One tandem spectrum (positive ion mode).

Scan(spectrum=1, selected_ion_mz=405.1423, z="1+", mz_array=[93.0690,96.0792,162.0165,162.0530,170.1040,173.0834,206.0910,211.1013,211.1264,212.0123,216.1408,220.0261,224.0677,224.1034,266.1113,293.1247,318.1104,321.1177,335.1319,349.1483,359.1368,360.1144,363.1301,377.1448,378.1500,387.1263,388.1293,405.1413], intensity_array=[74,84,43,27,5,61,37,25,6,26,13,29,69,4,28,81,56,16,18,18,23,76,100,69,17,16,54,64], ann=["C7H9+","","C6H5NNaO3+","C7H9NNaO2+","","C11H11NO+•","","","","","","","C12H11NNaO2+ (C9H11NO3 lost)","","","C16H18N2NaO2+ (C5H4O3 lost)","","","","","C20H20N2NaO3+ (CH2O2 lost)","","C19H20N2NaO4+ (C2H2O lost)","C20H22N2NaO4+ (CO lost)","","","","C21H22N2NaO5+ precursor"])
Annotation: Likely formula C21H22N2O5 ([M+Na]+, ion C21H22N2NaO5+). This ion alone may not settle the call. Confidence 0.91. Observed at 7.4 min.

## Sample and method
Organism or sample type: Aspergillus section Flavi
MS platform: Agilent Quadrupole Time-of-Flight LC/MS
Time: 7 days
Extract: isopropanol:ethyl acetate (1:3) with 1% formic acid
Material: agar culture plugs
Medium: Czapek yeast agar (CYA)
Dataset: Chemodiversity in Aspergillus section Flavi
